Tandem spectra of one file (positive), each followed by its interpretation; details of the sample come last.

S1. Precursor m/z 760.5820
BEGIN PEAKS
#1 [57.0706,4]
#2 [60.0815,6] C3H10N+
#3 [71.0735,3]
#4 [71.0861,3]
#5 [86.0969,31] C5H12N+
#6 [98.9845,4]
#7 [125.0000,21] C2H6O4P+
#8 [184.0734,100] C5H15NO4P+
#9 [185.0770,3]
#10 [605.5494,5]
END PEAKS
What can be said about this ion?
Fragments are those of a phosphatidylcholine. Mass fits PC 34:1, C42H82NO8P, as [M+H]+. Retention time: 3.8 min.

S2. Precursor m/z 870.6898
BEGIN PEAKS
#1 [71.0735,3]
#2 [86.0969,30] C5H12N+
#3 [98.9845,3]
#4 [125.0000,20] C2H6O4P+
#5 [184.0734,100] C5H15NO4P+
END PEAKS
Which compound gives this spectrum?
phosphatidylcholine; PC 42:2; C50H96NO8P; [M+H]+. Only the total of carbons and double bonds is known. Retention time: 3.8 min.

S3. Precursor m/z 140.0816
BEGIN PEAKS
#1 [57.0455,9] C2H5N2+ (C4H5NO lost)
#2 [57.9355,5]
#3 [58.0295,22] C2H4NO+ (C4H6N2 lost)
#4 [71.0608,3]
#5 [81.0453,2]
#6 [98.0717,100] C4H8N3+ (C2H2O lost)
#7 [99.0557,25] C4H7N2O+ (C2H3N lost)
#8 [116.9723,11]
#9 [122.0714,49] C6H8N3+ (H2O lost)
#10 [140.0819,61] C6H10N3O+ precursor
END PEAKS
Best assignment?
C6H10N3O+; most likely C6H9N3O as [M+H]+. No structure assigned. Likely class: Organonitrogen compounds. Retention time: 3.8 min.
Ranked candidates for C6H9N3O [M+H]+: N-(1-methylpyrazol-4-yl)acetamide, CC(=O)Nc1cnn(C)c1 7%; N-(2-methyl-1H-imidazol-5-yl)acetamide, CC(=O)Nc1cnc(C)[nH]1 6%; not listed 87%

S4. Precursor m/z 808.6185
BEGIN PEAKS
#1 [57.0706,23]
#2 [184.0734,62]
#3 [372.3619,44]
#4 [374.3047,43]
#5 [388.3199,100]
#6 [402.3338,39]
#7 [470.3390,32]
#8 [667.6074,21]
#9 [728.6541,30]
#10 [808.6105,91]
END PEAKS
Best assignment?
Unknown. Retention time: 3.9 min.

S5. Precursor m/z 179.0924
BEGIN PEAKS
#1 [56.0139,7] C2H2NO+ (C6H9N3 lost)
#2 [68.0501,9] C4H6N+ (C4H5N3O lost)
#3 [69.0454,6] C3H5N2+ (C5H6N2O lost)
#4 [95.0607,34] C5H7N2+ (C3H4N2O lost)
#5 [96.0558,5] C4H6N3+ (C4H5NO lost)
#6 [97.0400,10] C4H5N2O+ (C4H6N2 lost)
#7 [110.0716,9] C5H8N3+ (C3H3NO lost)
#8 [120.0557,8] C6H6N3+ (C2H5NO lost)
#9 [137.0822,100] C6H9N4+ (C2H2O lost)
#10 [179.0930,31] C8H11N4O+ precursor
END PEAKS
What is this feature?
Ion formula C8H11N4O+; adduct and structure open. Likely class: Azoles. Retention time: 3.9 min.

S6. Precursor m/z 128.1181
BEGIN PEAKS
#1 [58.0658,3]
#2 [59.0610,4] C2H7N2+ (C4H7N lost)
#3 [70.0657,44] C4H8N+ (C2H6N2 lost)
#4 [72.0815,3]
#5 [82.0656,8] C5H8N+ (CH6N2 lost)
#6 [85.0401,5]
#7 [85.0765,15] C4H9N2+ (C2H5N lost)
#8 [86.0607,3]
#9 [111.0919,100] C6H11N2+ (NH3 lost)
#10 [128.1184,15] C6H14N3+ precursor
END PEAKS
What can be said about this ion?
C6H14N3+; most likely C6H13N3 as [M+H]+. No structure assigned. Retention time: 3.9 min.
Ranked candidates for C6H13N3 [M+H]+: 2-(2-methyl-4,5-dihydroimidazol-1-yl)ethanamine, CC1=NCCN1CCN 23%; (2-methyl-1,4,5,6-tetrahydropyrimidin-6-yl)methanamine, CC1=NCCC(CN)N1 6%; 2,6-dimethyl-1,4,5,6-tetrahydropyrimidin-4-amine, CC1=NC(N)CC(C)N1 4%; not listed 67%

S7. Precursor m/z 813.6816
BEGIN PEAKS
#1 [60.0815,6] C3H10N+
#2 [71.0735,3]
#3 [86.0969,27] C5H12N+
#4 [98.9845,3]
#5 [104.1073,2]
#6 [124.9999,18] C2H6O4P+
#7 [184.0733,100] C5H15NO4P+
END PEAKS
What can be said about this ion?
SM 42:2;O2, C47H93N2O6P, [M+H]+; sphingomyelin by its class-specific fragments. Sum composition; the individual chains are not resolved. Retention time: 3.9 min.

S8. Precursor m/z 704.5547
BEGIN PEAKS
#1 [55.0550,23] C4H7+
#2 [57.0706,39] C4H9+
#3 [69.0705,33] C5H9+
#4 [71.0861,27] C5H11+
#5 [83.0861,24] C6H11+
#6 [85.1017,17] C6H13+
#7 [86.0969,14] C5H12N+
#8 [97.1016,18] C7H13+
#9 [184.0734,57] C5H15NO4P+
#10 [563.5400,100] C37H71O3+ (C2H8NO4P lost)
END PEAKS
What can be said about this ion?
Ion formula C39H79NO7P+; adduct and structure open. Likely class: Glycerophospholipids. Retention time: 3.9 min.

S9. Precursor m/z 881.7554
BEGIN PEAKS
#1 [67.0549,69] C5H7+
#2 [69.0705,42] C5H9+
#3 [79.0548,35] C6H7+
#4 [81.0704,79] C6H9+
#5 [83.0859,27] C6H11+
#6 [93.0703,46] C7H9+
#7 [95.0859,61] C7H11+
#8 [109.1014,27] C8H13+
#9 [599.5031,47]
#10 [881.7650,100] C55H102NaO6+ precursor
END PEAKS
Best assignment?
Ion formula C55H102NaO6+; adduct and structure open. Likely class: Glycerolipids. Another ion of the same compound would help confirm this. Retention time: 3.9 min.

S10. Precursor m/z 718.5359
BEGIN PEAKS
#1 [55.0550,9] C4H7+
#2 [57.0706,16] C4H9+
#3 [67.0548,13] C5H7+
#4 [69.0705,14] C5H9+
#5 [71.0861,12] C5H11+
#6 [81.0704,16] C6H9+
#7 [83.0860,11] C6H11+
#8 [95.0859,16] C7H11+
#9 [109.1015,7] C8H13+
#10 [577.5183,100] C37H69O4+ (C2H8NO4P lost)
END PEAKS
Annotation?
Lipid: PE 34:1 (C39H76NO8P, [M+H]+). Retention time: 3.9 min.

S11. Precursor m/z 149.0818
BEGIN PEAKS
#1 [67.0297,52] C3H3N2+ (C4H6N2 lost)
#2 [68.0500,5] C4H6N+ (C3H3N3 lost)
#3 [81.0452,11] C4H5N2+ (C3H4N2 lost)
#4 [105.0336,21]
#5 [107.0603,13] C6H7N2+ (CH2N2 lost)
#6 [108.0558,8] C5H6N3+ (C2H3N lost)
#7 [108.0685,26] C6H8N2+•
#8 [122.0715,29] C6H8N3+ (HCN lost)
#9 [140.0820,7]
#10 [149.0820,100] C7H9N4+ precursor
END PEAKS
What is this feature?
Ion formula C7H9N4+; adduct and structure open. Retention time: 3.9 min.

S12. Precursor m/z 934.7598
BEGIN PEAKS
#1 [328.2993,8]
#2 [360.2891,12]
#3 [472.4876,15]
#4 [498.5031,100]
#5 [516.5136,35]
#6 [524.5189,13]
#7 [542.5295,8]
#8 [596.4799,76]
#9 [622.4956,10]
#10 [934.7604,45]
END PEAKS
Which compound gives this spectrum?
No annotation. Retention time: 3.9 min.

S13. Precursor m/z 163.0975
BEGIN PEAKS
#1 [54.0346,95] C3H4N+ (C5H7N3 lost)
#2 [81.0452,76] C4H5N2+ (C4H6N2 lost)
#3 [82.0530,97]
#4 [95.0608,12] C5H7N2+ (C3H4N2 lost)
#5 [105.0336,7]
#6 [122.0715,100] C6H8N3+ (C2H3N lost)
#7 [123.0792,61] C6H9N3+•
#8 [136.0870,23] C7H10N3+ (HCN lost)
#9 [140.0819,30]
#10 [163.0978,85] C8H11N4+ precursor
END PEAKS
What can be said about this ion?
Ion formula C8H11N4+; adduct and structure open. Retention time: 3.9 min.

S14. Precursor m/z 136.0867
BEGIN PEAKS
#1 [54.0345,4] C3H4N+ (C4H6N2 lost)
#2 [68.0502,14] C4H6N+ (C3H4N2 lost)
#3 [91.0546,15]
#4 [95.0609,24] C5H7N2+ (C2H3N lost)
#5 [96.0687,25]
#6 [108.0560,3] C5H6N3+ (C2H4 lost)
#7 [108.0809,10]
#8 [109.0108,2]
#9 [109.0763,34] C6H9N2+ (HCN lost)
#10 [136.0870,100] C7H10N3+ precursor
END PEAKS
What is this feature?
Ion formula C7H10N3+; adduct and structure open. Retention time: 4.0 min.

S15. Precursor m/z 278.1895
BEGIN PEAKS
#1 [84.0813,9] C5H10N+ (C15H14 lost)
#2 [91.0547,35] C7H7+ benzyl/tropylium
#3 [105.0703,30] C8H9+ (C12H15N lost)
#4 [117.0701,29] C9H9+ (C11H15N lost)
#5 [155.0856,8] C12H11+ (C8H13N lost)
#6 [191.0856,17] C15H11+ (C5H13N lost)
#7 [205.1013,9] C16H13+ (C4H11N lost)
#8 [218.1088,9] C17H14+•
#9 [233.1323,28] C18H17+ (C2H7N lost)
#10 [278.1900,100] C20H24N+ precursor
END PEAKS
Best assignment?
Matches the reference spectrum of Amitriptyline. Formula C20H23N, ion [M+H]+, structure CN(C)CCC=C1c2ccccc2CCc2ccccc21. Belongs to Benzenoids > Dibenzocycloheptenes. Retention time: 4.0 min.

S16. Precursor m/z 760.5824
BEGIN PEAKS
#1 [57.0706,4]
#2 [60.0815,6] C3H10N+
#3 [71.0736,3]
#4 [86.0969,28] C5H12N+
#5 [95.0860,3]
#6 [98.9845,3]
#7 [125.0000,21] C2H6O4P+
#8 [184.0734,100] C5H15NO4P+
#9 [185.0769,4]
#10 [605.5496,5] C39H73O4+ (C3H10NO4P lost)
END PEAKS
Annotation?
[M+H]+ of PC 34:1, C42H82NO8P (rule-based lipid annotation). Retention time: 4.0 min.

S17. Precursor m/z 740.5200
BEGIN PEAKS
#1 [57.0706,38] C4H9+
#2 [67.0549,34] C5H7+
#3 [71.0862,23] C5H11+
#4 [81.0704,32] C6H9+
#5 [91.0547,29] C7H7+
#6 [95.0859,32] C7H11+
#7 [120.9663,23]
#8 [164.0083,26]
#9 [313.2734,30] C19H37O3+
#10 [599.5020,100]
END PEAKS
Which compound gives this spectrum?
[M+H]+ of PE 36:4, C41H74NO8P (rule-based lipid annotation). Retention time: 4.0 min.

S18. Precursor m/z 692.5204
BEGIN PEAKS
#1 [57.0706,32] C4H9+
#2 [67.0549,12] C5H7+
#3 [71.0862,20] C5H11+
#4 [81.0704,13] C6H9+
#5 [85.1016,13] C6H13+
#6 [95.0860,20] C7H11+
#7 [109.1013,9] C8H13+
#8 [184.0727,8]
#9 [282.2791,11] C18H36NO+
#10 [551.5028,100] C35H67O4+ (C2H8NO4P lost)
END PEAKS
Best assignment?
Ion formula C37H75NO8P+; adduct and structure open. Likely class: Glycerophospholipids. Retention time: 4.0 min.

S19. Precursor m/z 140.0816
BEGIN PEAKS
#1 [57.0455,8] C2H5N2+ (C4H5NO lost)
#2 [57.9354,2]
#3 [58.0295,25] C2H4NO+ (C4H6N2 lost)
#4 [71.0610,7] C3H7N2+ (C3H3NO lost)
#5 [81.0451,3]
#6 [98.0717,100] C4H8N3+ (C2H2O lost)
#7 [99.0556,26] C4H7N2O+ (C2H3N lost)
#8 [116.9720,9]
#9 [122.0714,52] C6H8N3+ (H2O lost)
#10 [140.0818,61] C6H10N3O+ precursor
END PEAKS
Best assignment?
C6H10N3O+; most likely C6H9N3O as [M+H]+. No structure assigned. Retention time: 4.0 min.

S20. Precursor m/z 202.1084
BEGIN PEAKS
#1 [68.0502,4]
#2 [79.0294,7] C4H3N2+ (C6H9N3 lost)
#3 [93.0452,10] C5H5N2+ (C5H7N3 lost)
#4 [120.0558,24] C6H6N3+ (C4H6N2 lost)
#5 [121.0639,5]
#6 [134.0712,6] C7H8N3+ (C3H4N2 lost)
#7 [161.0821,100] C8H9N4+ (C2H3N lost)
#8 [162.0897,3]
#9 [179.0929,23]
#10 [202.1086,43] C10H12N5+ precursor
END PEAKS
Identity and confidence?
Ion formula C10H12N5+; adduct and structure open. Retention time: 4.0 min.

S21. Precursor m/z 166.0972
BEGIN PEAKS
#1 [83.0609,14] C4H7N2+ (C4H5NO lost)
#2 [84.0449,4] C4H6NO+ (C4H6N2 lost)
#3 [107.0606,8] C6H7N2+ (C2H5NO lost)
#4 [124.0871,100] C6H10N3+ (C2H2O lost)
#5 [125.0709,4] C6H9N2O+ (C2H3N lost)
#6 [125.0823,2]
#7 [142.9670,7]
#8 [148.0865,3]
#9 [166.0974,32] C8H12N3O+ precursor
END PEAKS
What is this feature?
C8H12N3O+; most likely C8H11N3O as [M+H]+. No structure assigned. Retention time: 4.0 min.
Ranked candidates for C8H11N3O [M+H]+: N-(2,5-dimethylpyrimidin-4-yl)acetamide, CC(=O)Nc1nc(C)ncc1C (in silico) 7%; CC(=O)Nc1cnc(C)nc1C (in silico) 4%; not listed 89%

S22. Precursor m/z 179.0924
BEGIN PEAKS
#1 [56.0138,7] C2H2NO+ (C6H9N3 lost)
#2 [68.0501,8] C4H6N+ (C4H5N3O lost)
#3 [95.0608,23] C5H7N2+ (C3H4N2O lost)
#4 [96.0560,6] C4H6N3+ (C4H5NO lost)
#5 [97.0400,9] C4H5N2O+ (C4H6N2 lost)
#6 [110.0717,5] C5H8N3+ (C3H3NO lost)
#7 [120.0559,6] C6H6N3+ (C2H5NO lost)
#8 [137.0822,100] C6H9N4+ (C2H2O lost)
#9 [138.0661,5] C6H8N3O+ (C2H3N lost)
#10 [179.0929,33] C8H11N4O+ precursor
END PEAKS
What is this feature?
Ion formula C8H11N4O+; adduct and structure open. Retention time: 4.1 min.

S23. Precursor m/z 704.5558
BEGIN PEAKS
#1 [55.0550,19] C4H7+
#2 [57.0342,12] C3H5O+
#3 [57.0706,36] C4H9+
#4 [69.0705,30] C5H9+
#5 [71.0861,26] C5H11+
#6 [83.0860,21] C6H11+
#7 [85.1016,15] C6H13+
#8 [97.1016,16] C7H13+
#9 [184.0733,28] C5H15NO4P+
#10 [563.5396,100] C37H71O3+ (C2H8NO4P lost)
END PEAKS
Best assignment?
Ion formula C39H79NO7P+; adduct and structure open. Likely class: Glycerophospholipids. Retention time: 4.1 min.

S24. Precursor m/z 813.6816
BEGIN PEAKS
#1 [60.0815,5] C3H10N+
#2 [71.0735,3]
#3 [86.0969,27] C5H12N+
#4 [98.9845,3]
#5 [104.1073,2]
#6 [124.9999,19] C2H6O4P+
#7 [184.0733,100] C5H15NO4P+
END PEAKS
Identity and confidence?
Level 3: SM 42:2;O2 | C47H93N2O6P | [M+H]+. Retention time: 4.1 min.

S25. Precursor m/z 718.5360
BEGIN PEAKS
#1 [55.0550,11] C4H7+
#2 [57.0706,17] C4H9+
#3 [67.0549,14] C5H7+
#4 [69.0705,14] C5H9+
#5 [71.0861,11] C5H11+
#6 [81.0704,15] C6H9+
#7 [83.0860,11] C6H11+
#8 [95.0860,17] C7H11+
#9 [109.1014,8] C8H13+
#10 [577.5184,100] C37H69O4+ (C2H8NO4P lost)
END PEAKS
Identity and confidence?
[M+H]+ of PE 34:1, C39H76NO8P (rule-based lipid annotation). Retention time: 4.1 min.

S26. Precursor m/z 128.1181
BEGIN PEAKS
#1 [58.0660,3]
#2 [59.0611,4] C2H7N2+ (C4H7N lost)
#3 [70.0658,44] C4H8N+ (C2H6N2 lost)
#4 [72.0815,2]
#5 [82.0657,7] C5H8N+ (CH6N2 lost)
#6 [85.0402,3]
#7 [85.0765,13] C4H9N2+ (C2H5N lost)
#8 [86.0607,5]
#9 [111.0920,100] C6H11N2+ (NH3 lost)
#10 [128.1185,12] C6H14N3+ precursor
END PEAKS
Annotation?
C6H14N3+; most likely C6H13N3 as [M+H]+. No structure assigned. Retention time: 4.1 min.
Ranked candidates for C6H13N3 [M+H]+: 2-(2-methyl-4,5-dihydroimidazol-1-yl)ethanamine, CC1=NCCN1CCN 23%; (2-methyl-1,4,5,6-tetrahydropyrimidin-6-yl)methanamine, CC1=NCCC(CN)N1 6%; 2,6-dimethyl-1,4,5,6-tetrahydropyrimidin-4-amine, CC1=NC(N)CC(C)N1 4%; not listed 67%

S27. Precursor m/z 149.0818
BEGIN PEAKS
#1 [67.0297,99] C3H3N2+ (C4H6N2 lost)
#2 [68.0498,12] C4H6N+ (C3H3N3 lost)
#3 [81.0451,9] C4H5N2+ (C3H4N2 lost)
#4 [105.0340,25]
#5 [107.0606,18] C6H7N2+ (CH2N2 lost)
#6 [108.0556,12] C5H6N3+ (C2H3N lost)
#7 [108.0688,46] C6H8N2+•
#8 [122.0717,33] C6H8N3+ (HCN lost)
#9 [140.0820,8]
#10 [149.0818,100] C7H9N4+ precursor
END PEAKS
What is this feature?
Ion formula C7H9N4+; adduct and structure open. Retention time: 4.1 min.

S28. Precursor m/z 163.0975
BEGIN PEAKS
#1 [54.0346,91] C3H4N+ (C5H7N3 lost)
#2 [81.0453,76] C4H5N2+ (C4H6N2 lost)
#3 [82.0531,95]
#4 [95.0607,13] C5H7N2+ (C3H4N2 lost)
#5 [105.0340,4]
#6 [122.0715,100] C6H8N3+ (C2H3N lost)
#7 [123.0792,61] C6H9N3+•
#8 [136.0870,26] C7H10N3+ (HCN lost)
#9 [140.0818,31]
#10 [163.0977,91] C8H11N4+ precursor
END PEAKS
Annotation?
Ion formula C8H11N4+; adduct and structure open. Retention time: 4.1 min.

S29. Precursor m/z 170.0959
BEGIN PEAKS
#1 [59.0610,3]
#2 [83.0607,2]
#3 [92.0499,13] C6H6N+ (C6H6 lost)
#4 [93.0577,19] C6H7N+•
#5 [98.0717,3]
#6 [124.0867,5]
#7 [128.9510,2]
#8 [142.0573,1]
#9 [153.0699,2] C12H9+ (NH3 lost)
#10 [170.0963,100] C12H12N+ precursor
END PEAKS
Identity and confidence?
Ion formula C12H12N+; adduct and structure open. Likely class: Benzene and substituted derivatives. Retention time: 4.1 min.

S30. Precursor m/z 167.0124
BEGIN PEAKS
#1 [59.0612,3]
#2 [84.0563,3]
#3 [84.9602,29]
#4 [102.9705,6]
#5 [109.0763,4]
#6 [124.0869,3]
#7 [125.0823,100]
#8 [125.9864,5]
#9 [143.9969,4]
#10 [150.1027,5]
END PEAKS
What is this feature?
Unknown. Retention time: 4.1 min.

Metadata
Instrument: Q Exactive Plus
Run type: standard
Method: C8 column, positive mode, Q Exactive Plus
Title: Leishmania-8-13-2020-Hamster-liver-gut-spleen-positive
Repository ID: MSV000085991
